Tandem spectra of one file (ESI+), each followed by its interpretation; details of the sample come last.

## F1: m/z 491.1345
259.0602; 100 = C14H11O5+ | 463.1387; 94 = C26H23O8+ loss of CO | 299.0915; 83 = C17H15O5+ | 295.0965; 80 = C18H15O4+ | 204.0783; 76 = C12H12O3+• | 325.1070; 47 = C19H17O5+ | 205.0863; 44 = C12H13O3+ | 323.0915; 36 = C19H15O5+ | 324.0991; 35 = C19H16O5+• | 151.0391; 28 = C8H7O3+ | 167.0704; 21 = C9H11O3+ | 445.1279; 18 | 281.0809; 18 = C17H13O4+ | 297.1122; 15 = C18H17O4+ | 473.1234; 12 = C27H21O8+ loss of H2O | 464.1424; 12 | 165.0548; 11 = C9H9O3+ | 417.1336; 10 = C25H21O6+ loss of C2H2O3 | 307.0966; 10 = C19H15O4+ | 491.1330; 9 = C27H23O9+ (precursor) | 179.0704; 9 = C10H11O3+ | 296.1015; 7 | 475.2807; 7 | 260.0636; 7 | 267.1017; 6 = C17H15O3+ | 273.0757; 6 = C15H13O5+ | 141.0548; 6 = C7H9O3+ | 431.1130; 6 = C25H19O7+ loss of C2H4O2.
Tentative composition C27H23O9+. Observed at 2442 s.

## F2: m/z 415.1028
277.0708; 100 = C14H13O6+ | 305.0657; 89 = C15H13O7+ | 323.0915; 83 = C19H15O5+ loss of C2H4O4 | 139.0391; 76 = C7H7O3+ | 249.0759; 62 = C13H13O5+ | 109.0288; 57 = C6H5O2+ | 259.0602; 57 = C14H11O5+ | 125.0600; 56 = C7H9O2+ | 369.0971; 40 = C20H17O7+ loss of CH2O2 | 231.0653; 30 = C13H11O4+ | 247.0602; 23 = C13H11O5+ | 235.0602; 23 = C12H11O5+ | 189.0548; 22 = C11H9O3+ | 124.0521; 20 = C7H8O2+• | 245.0445; 19 = C13H9O5+ | 387.1074; 18 = C20H19O8+ loss of CO | 248.0681; 18 = C13H12O5+• | 219.0654; 17 = C12H11O4+ | 397.0923; 15 = C21H17O8+ loss of H2O | 304.0815; 15 | 141.0547; 14 = C7H9O3+ | 207.0653; 14 = C11H11O4+ | 123.0444; 13 = C7H7O2+ | 351.0865; 13 = C20H15O6+ loss of CH2O2 + H2O | 415.1003; 13 = C21H19O9+ (precursor) | 263.0551; 13 = C13H11O6+ | 217.0498; 12 = C12H9O4+ | 247.0839; 11.
Ion formula C21H19O9+; adduct and structure open. Observed at 2441 s.

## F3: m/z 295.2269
277.2162; 100 = C18H29O2+ loss of H2O | 81.0705; 49 = C6H9+ | 93.0704; 40 = C7H9+ | 121.1015; 37 = C9H13+ | 217.1951; 37 = C16H25+ loss of C2H6O3 | 67.0550; 36 = C5H7+ | 123.1171; 31 = C9H15+ | 95.0860; 30 = C7H11+ | 259.2057; 30 = C18H27O+ loss of 2 H2O | 163.1482; 28 = C12H19+ | 107.0859; 27 = C8H11+ | 207.1380; 27 = C13H19O2+ loss of C5H12O | 149.1326; 26 = C11H17+ | 241.1951; 25 = C18H25+ loss of 3 H2O | 109.1016; 25 = C8H13+ | 133.1013; 24 = C10H13+ | 147.1169; 24 = C11H15+ | 135.1170; 20 = C10H15+ | 193.1225; 20 = C12H17O2+ | 119.0858; 19 = C9H11+ | 161.1325; 17 = C12H17+ | 175.1483; 17 = C13H19+ | 175.1118; 17 | 171.1169; 17 | 105.0703; 15 = C8H9+ | 69.0706; 15 = C5H9+ | 161.0961; 14 = C11H13O+ | 189.1274; 14.
Ion formula C18H31O3+; adduct and structure open. Observed at 2436 s.

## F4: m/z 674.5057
59.0500; 100 = C3H7O+ | 117.0914; 93 = C6H13O2+ | 175.1330; 32 = C9H19O3+ | 115.0757; 11 = C6H11O2+ | 259.0602; 9 | 233.1749; 8 = C12H25O4+ | 57.0344; 4 | 133.0862; 4 | 381.0970; 3 | 99.0810; 3 | 101.0966; 3 | 89.0603; 3 | 241.1797; 2.
PPG (11), CC(O)COC(C)COC(C)COC(C)COC(C)COC(C)COC(C)COC(C)COC(C)COC(C)COC(C)CO; C33H68O12, [M+NH4]+. No standard was run. Observed at 2468 s.
Chance of each structure for C33H68O12 [M+NH4]+: PPG (11), CC(O)COC(C)COC(C)COC(C)COC(C)COC(C)COC(C)COC(C)COC(C)COC(C)COC(C)CO (0.93) | not listed (0.07)

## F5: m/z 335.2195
335.2193; 100 = C18H32NaO4+ (precursor) | 317.2090; 14 = C18H30NaO3+ loss of H2O | 277.0313; 4 | 221.0962; 4 | 255.1954; 3 = C15H27O3+ loss of C3H5NaO | 249.0912; 3 | 205.1014; 2 | 105.0339; 1 = C7H5O+ | 318.2122; 1 | 91.0548; 1 = C7H7+ | 229.1801; 1 = C13H25O3+ | 321.0211; 1 | 193.1015; 1 | 203.0845; 1 | 250.0941; 1 | 149.0235; 1 | 256.1988; 1 | 157.0496; 1 = C7H9O4+ | 222.0993; 1 | 231.0806; 1.
C18H32NaO4+; most likely C18H32O4 as [M+Na]+. No structure assigned. Observed at 2428 s.

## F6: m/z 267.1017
221.0961; 100 = C16H13O+ loss of CH2O2 | 205.1012; 75 = C16H13+ loss of CH2O3 | 203.0856; 44 = C16H11+ loss of CH2O2 + H2O | 249.0910; 38 = C17H13O2+ loss of H2O | 193.1013; 38 = C15H13+ loss of C2H2O3 | 105.0339; 25 = C7H5O+ | 115.0546; 8 = C9H7+ | 143.0492; 7 = C10H7O+ | 204.0942; 6 | 190.0778; 6 | 91.0547; 5 = C7H7+ | 222.0995; 4 | 231.0805; 4 = C17H11O+ loss of 2 H2O | 206.1046; 3 | 189.0547; 3 | 250.0945; 2.
Ion formula C17H15O3+; adduct and structure open. Observed at 2432 s.

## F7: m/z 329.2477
311.2369; 100 = C22H31O+ loss of H2O | 187.1483; 31 = C14H19+ | 257.1900; 26 = C18H25O+ loss of C4H8O | 173.1326; 23 = C13H17+ | 329.2476; 20 = C22H33O2+ (precursor) | 239.1795; 14 = C18H23+ loss of C4H10O2 | 133.1013; 13 = C10H13+ | 255.1744; 12 = C18H23O+ loss of C4H10O | 293.2263; 11 = C22H29+ loss of 2 H2O | 98.9847; 10 | 163.1118; 9 = C11H15O+ | 285.2061; 8 | 241.1587; 6 = C17H21O+ loss of C5H12O | 312.2403; 5 | 237.1639; 5 | 227.1795; 4 = C17H23+ | 185.1326; 4 = C14H17+ | 147.1169; 4 = C11H15+ | 95.0861; 4 = C7H11+ | 145.1013; 4 | 245.1901; 4 | 91.0548; 3 | 175.1120; 3 | 165.1276; 3 | 223.1482; 3 | 123.0807; 3 | 81.0705; 3 | 201.1638; 3.
Ion formula C22H33O2+; adduct and structure open. Observed at 2427 s.

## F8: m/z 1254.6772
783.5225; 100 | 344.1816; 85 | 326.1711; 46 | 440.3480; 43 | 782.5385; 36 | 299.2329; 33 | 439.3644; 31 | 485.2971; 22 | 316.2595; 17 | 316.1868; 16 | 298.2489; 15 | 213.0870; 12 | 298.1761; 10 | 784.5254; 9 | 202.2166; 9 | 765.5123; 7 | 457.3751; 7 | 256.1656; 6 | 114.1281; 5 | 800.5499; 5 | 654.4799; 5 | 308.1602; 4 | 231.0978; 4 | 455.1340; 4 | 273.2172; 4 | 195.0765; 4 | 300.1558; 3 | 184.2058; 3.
Unassigned. Observed at 2538 s.

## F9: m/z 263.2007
263.2005; 100 = C17H27O2+ (precursor) | 109.1015; 20 = C8H13+ | 203.1795; 20 = C15H23+ loss of C2H4O2 | 245.1900; 18 = C17H25O+ loss of H2O | 227.1794; 15 = C17H23+ loss of 2 H2O | 207.1380; 12 = C13H19O2+ loss of C4H8 | 135.1169; 9 = C10H15+ | 121.1014; 9 = C9H13+ | 149.1326; 8 = C11H17+ | 95.0860; 7 = C7H11+ | 93.0704; 6 = C7H9+ | 193.1224; 6 = C12H17O2+ loss of C5H10 | 67.0550; 6 = C5H7+ | 147.1169; 5 = C11H15+ | 171.1169; 5 | 161.1325; 5 = C12H17+ | 107.0859; 4 = C8H11+ | 81.0705; 4 = C6H9+ | 179.1067; 4 = C11H15O2+ loss of C6H12 | 189.1275; 4 = C13H17O+ loss of C4H10O | 133.1013; 4 = C10H13+ | 153.0911; 4 = C9H13O2+ | 217.1588; 4 | 123.1171; 4 = C9H15+ | 221.1537; 4 = C14H21O2+ loss of C3H6 | 139.0391; 3 | 217.1951; 3 | 135.0806; 3 = C9H11O+.
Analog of FA 18:3; mass difference -16.0313, -CH4. Likely C17H26O2, observed as [M+H]+. The scaffold is a hypothesis. Observed at 2550 s.

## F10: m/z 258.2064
170.1903; 100 = C11H24N+ loss of C3H4O3 | 212.2009; 35 = C13H26NO+ loss of CH2O2 | 216.1958; 29 = C12H26NO2+ loss of C2H2O | 239.0702; 13 | 240.0736; 4 | 171.1936; 3 | 239.1793; 3.
C14H28NO3+; most likely C14H27NO3 as [M+H]+. No structure assigned. Observed at 2551 s.
Chance of each structure for C14H27NO3 [M+H]+: 2-acetamidododecanoic acid, CCCCCCCCCCC(NC(C)=O)C(=O)O (0.43) | not listed (0.57)

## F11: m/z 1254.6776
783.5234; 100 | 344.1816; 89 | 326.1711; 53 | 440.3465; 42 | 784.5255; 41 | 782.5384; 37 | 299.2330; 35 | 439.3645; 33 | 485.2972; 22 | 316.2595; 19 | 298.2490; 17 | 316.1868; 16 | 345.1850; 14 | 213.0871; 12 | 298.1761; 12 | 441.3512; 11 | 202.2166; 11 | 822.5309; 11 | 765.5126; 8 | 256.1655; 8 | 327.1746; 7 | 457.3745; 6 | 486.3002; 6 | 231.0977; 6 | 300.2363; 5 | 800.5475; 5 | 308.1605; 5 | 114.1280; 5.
No annotation. Observed at 2555 s.

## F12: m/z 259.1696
259.1694; 100 = C17H23O2+ (precursor) | 151.1119; 63 = C10H15O+ | 149.0963; 42 = C10H13O+ | 241.1588; 38 = C17H21O+ loss of H2O | 241.1951; 25 | 231.0654; 17 | 175.1483; 15 = C13H19+ loss of C4H4O2 | 105.0703; 14 = C8H9+ | 159.1170; 12 = C12H15+ | 213.1639; 12 = C16H21+ loss of CH2O2 | 161.1326; 10 = C12H17+ loss of C5H6O2 | 131.0857; 7 = C10H11+ | 199.1483; 7 = C15H19+ loss of C2H4O2 | 171.1170; 6 = C13H15+ loss of C4H8O2 | 157.1013; 6 = C12H13+ | 109.1016; 6 = C8H13+ | 121.1015; 6 = C9H13+ | 145.1013; 6 = C11H13+ | 215.1796; 5 = C16H23+ loss of CO2 | 119.0859; 4 = C9H11+ | 161.0962; 4 = C11H13O+ loss of C6H10O | 133.1014; 4 = C10H13+ | 223.1484; 4 = C17H19+ loss of 2 H2O | 81.0705; 4 = C6H9+ | 111.0809; 4 = C7H11O+ | 217.1588; 4 = C15H21O+ loss of C2H2O | 175.1119; 3 = C12H15O+ loss of C5H8O | 107.0860; 3 = C8H11+.
Ion formula C17H23O2+; adduct and structure open. Observed at 2471 s.

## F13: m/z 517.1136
517.1130; 100 = C28H21O10+ (precursor) | 394.0685; 15 = C21H14O8+• | 393.0606; 13 = C21H13O8+ | 395.0757; 4 | 379.0809; 2 | 365.0659; 2 = C20H13O7+ | 378.0734; 2 = C21H14O7+• | 271.0602; 1 = C15H11O5+ | 499.1029; 1 = C28H19O9+ loss of H2O | 366.0728; 1 | 259.0602; 1 = C14H11O5+ | 151.0390; 1 = C8H7O3+.
C28H21O10+; most likely C28H20O10 as [M+H]+. No structure assigned. Observed at 2526 s.

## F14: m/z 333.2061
333.2060; 100 = C20H29O4+ (precursor) | 287.2006; 31 = C19H27O2+ loss of CH2O2 | 315.1956; 31 = C20H27O3+ loss of H2O | 165.0912; 9 = C10H13O2+ | 123.1171; 8 = C9H15+ | 273.1851; 7 = C18H25O2+ loss of C2H4O2 | 163.0755; 4 = C10H11O2+ | 149.0599; 2 = C9H9O2+ | 297.1852; 2 = C20H25O2+ loss of 2 H2O | 269.1900; 2 = C19H25O+ loss of CH2O2 + H2O | 316.1991; 2 | 288.2040; 2 | 121.0651; 2 = C8H9O+ | 289.2164; 1 | 191.0705; 1 | 165.1277; 1 | 109.1016; 1 | 227.1070; 1 | 271.1688; 1 | 181.0860; 1 | 255.1746; 1 | 177.0912; 1.
C20H29O4+; most likely C20H28O4 as [M+H]+. No structure assigned. Observed at 2513 s.

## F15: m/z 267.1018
221.0962; 100 = C16H13O+ loss of CH2O2 | 205.1013; 77 = C16H13+ loss of CH2O3 | 203.0857; 46 = C16H11+ loss of CH2O2 + H2O | 193.1014; 37 = C15H13+ loss of C2H2O3 | 249.0911; 37 = C17H13O2+ loss of H2O | 105.0339; 25 = C7H5O+ | 115.0546; 10 = C9H7+ | 143.0493; 7 = C10H7O+ | 204.0944; 6 | 190.0779; 5 | 91.0548; 5 = C7H7+ | 231.0807; 4 = C17H11O+ loss of 2 H2O | 222.0996; 4 | 206.1047; 3 | 189.0549; 2.
Ion formula C17H15O3+; adduct and structure open. Observed at 2463 s.

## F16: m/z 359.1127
193.0496; 100 = C10H9O4+ | 301.1070; 40 = C17H17O5+ loss of C2H2O2 | 269.0808; 32 = C16H13O4+ loss of C3H6O3 | 286.0836; 14 = C16H14O5+• | 139.0754; 9 = C8H11O2+ | 313.1071; 8 = C18H17O5+ loss of CH2O2 | 341.1019; 7 = C19H17O6+ loss of H2O | 165.0547; 7 = C9H9O3+ | 273.1121; 4 = C16H17O4+ loss of C3H2O3 | 331.1176; 4 | 255.1017; 4 | 310.0835; 4 | 285.1121; 4 | 241.0861; 4 | 281.0809; 3 | 194.0529; 2 | 137.0598; 2 | 270.0853; 2 | 88.0763; 2 | 299.0916; 2 | 302.1109; 2 | 283.0964; 2.
C19H19O7+; most likely C19H18O7 as [M+H]+. No structure assigned. Observed at 2455 s.

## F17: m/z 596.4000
341.2437; 100 = C18H33N2O4+ | 323.2332; 96 = C18H31N2O3+ | 72.0815; 84 = C4H10N+ | 454.3276; 64 = C24H44N3O5+ | 86.0971; 44 = C5H12N+ | 323.2580; 34 | 269.2112; 32 = C16H29O3+ | 436.3173; 30 = C24H42N3O4+ | 185.1286; 28 = C9H17N2O2+ | 242.1750; 28 = C13H24NO3+ | 525.3649; 27 = C27H49N4O6+ loss of C3H5NO | 224.1645; 25 = C13H22NO2+ | 412.2807; 22 = C21H38N3O5+ | 161.0922; 20 = C6H13N2O3+ | 340.2565; 18 = C13H34N5O5+ | 213.1597; 16 = C11H21N2O2+ | 295.2384; 16 = C17H31N2O2+ | 384.2857; 14 = C20H38N3O4+ | 455.3243; 13 = C23H43N4O5+ | 426.2963; 13 = C22H40N3O5+ | 483.3175; 12 | 497.3703; 12 = C26H49N4O5+ loss of C4H5NO2 | 89.0603; 12 | 568.4067; 12 = C29H54N5O6+ loss of CO | 452.3123; 11 = C24H42N3O5+ | 551.3804; 11 = C29H51N4O6+ loss of CH3NO | 339.2530; 11 | 384.2491; 11.
C30H54N5O7+; most likely C30H53N5O7 as [M+H]+. No structure assigned. Observed at 2527 s.

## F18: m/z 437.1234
229.0861; 100 = C14H13O3+ | 269.2113; 21 | 299.0916; 10 = C17H15O5+ | 203.1069; 7 = C13H15O2+ | 437.1233; 7 = C24H21O8+ (precursor) | 230.0939; 6 | 270.2146; 5 | 258.0890; 4 | 235.0239; 3 | 257.0810; 2.
C24H21O8+; most likely C24H20O8 as [M+H]+. No structure assigned. Observed at 2518 s.

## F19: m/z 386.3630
300.2897; 100 = C18H38NO2+ loss of C5H10O | 386.3628; 80 = C23H48NO3+ (precursor) | 60.0452; 68 = C2H6NO+ | 282.2791; 62 = C18H36NO+ | 130.1228; 54 = C7H16NO+ | 327.0863; 38 | 314.0784; 21 | 324.3261; 9 = C21H42NO+ loss of C2H6O2 | 355.0815; 8 | 341.1021; 7 | 369.2062; 7 | 127.0391; 6 | 368.3521; 6 | 331.1305; 6 | 225.1234; 6 | 301.2932; 5 | 74.0608; 5 = C3H8NO+ | 86.0971; 5 = C5H12N+ | 151.1118; 5 = C10H15O+ | 243.1744; 5 | 114.1281; 5 = C7H16N+ | 270.2790; 4 | 181.0972; 4 | 299.0914; 4 | 299.2200; 4 | 325.3299; 4 | 245.1173; 4 | 341.2110; 4.
Ion formula C23H48NO3+; adduct and structure open. Observed at 2530 s.

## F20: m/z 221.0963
221.0962; 100 = C16H13O+ (precursor) | 193.1013; 31 = C15H13+ loss of CO | 115.0546; 9 = C9H7+ | 143.0493; 9 = C10H7O+ loss of C6H6 | 203.0857; 8 = C16H11+ loss of H2O | 161.1326; 5 | 203.1432; 4 | 105.0340; 4 = C7H5O+ | 175.1483; 2 | 161.0598; 2 | 178.0778; 2 | 205.1589; 2 | 185.1325; 2 | 119.0858; 2 | 121.1016; 2 | 194.1044; 2 | 91.0547; 1 = C7H7+ | 149.1328; 1 | 179.1071; 1 | 165.0912; 1 | 161.0961; 1 | 179.0862; 1 | 109.1015; 1 | 111.0809; 1 | 81.0706; 1 | 107.0860; 1 | 193.1586; 1 | 111.9689; 1.
Ion formula C16H13O+; adduct and structure open. Observed at 2453 s.

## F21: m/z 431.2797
413.2688; 100 = C26H37O4+ loss of H2O | 277.0708; 74 | 139.0391; 49 = C7H7O3+ | 273.1487; 40 = C17H21O3+ | 127.0392; 35 = C6H7O3+ | 219.1017; 32 = C13H15O3+ | 415.1025; 31 | 245.1174; 27 = C15H17O3+ | 217.0861; 27 = C13H13O3+ | 395.2583; 26 = C26H35O3+ loss of 2 H2O | 259.0602; 20 | 205.0861; 19 = C12H13O3+ | 387.1077; 18 | 305.0658; 17 | 125.0600; 15 = C7H9O2+ | 127.1119; 15 = C8H15O+ | 179.0704; 15 = C10H11O3+ | 109.1016; 15 = C8H13+ | 135.1170; 14 = C10H15+ | 193.0862; 14 = C11H13O3+ | 153.1275; 14 = C10H17O+ | 247.1329; 12 = C15H19O3+ | 153.0547; 12 = C8H9O3+ | 121.1016; 11 = C9H13+ | 249.0760; 11 = C13H13O5+ | 323.0917; 11 | 343.2271; 10 = C22H31O3+ loss of C4H8O2 | 243.1017; 10 = C15H15O3+.
Ion formula C26H39O5+; adduct and structure open. Observed at 2488 s.

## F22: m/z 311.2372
311.2370; 100 = C22H31O+ (precursor) | 187.1483; 38 = C14H19+ | 237.1123; 28 | 239.1796; 18 = C18H23+ loss of C4H8O | 173.1327; 15 = C13H17+ | 293.2262; 11 | 209.1174; 10 | 241.1588; 9 = C17H21O+ loss of C5H10 | 237.1640; 7 = C18H21+ loss of C4H10O | 185.1327; 6 = C14H17+ | 201.1640; 5 = C15H21+ | 145.1013; 5 = C11H13+ | 255.1228; 5 | 223.1483; 4 = C17H19+ loss of C5H12O | 255.1745; 4 = C18H23O+ loss of C4H8 | 227.1796; 4 = C17H23+ loss of C5H8O | 95.0861; 4 = C7H11+ | 123.0808; 3 = C8H11O+ | 121.1015; 3 = C9H13+ | 217.1589; 3 = C15H21O+ loss of C7H10 | 119.0859; 3 = C9H11+ | 159.1170; 3 = C12H15+ | 81.0706; 3 = C6H9+ | 109.1016; 3 = C8H13+ | 275.2008; 3 | 199.1484; 3 = C15H19+ | 215.1797; 3 = C16H23+ loss of C6H8O | 293.1755; 2.
Ion formula C22H31O+; adduct and structure open. Observed at 2446 s.

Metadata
Source: Aspergillus nidulans
Mass spectrometer: Q Exactive
Preparation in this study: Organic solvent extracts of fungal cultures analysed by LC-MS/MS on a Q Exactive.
Strain: FGSC A4
Extract: organic solvent extract
Genotype: rpdA knockdown
Title: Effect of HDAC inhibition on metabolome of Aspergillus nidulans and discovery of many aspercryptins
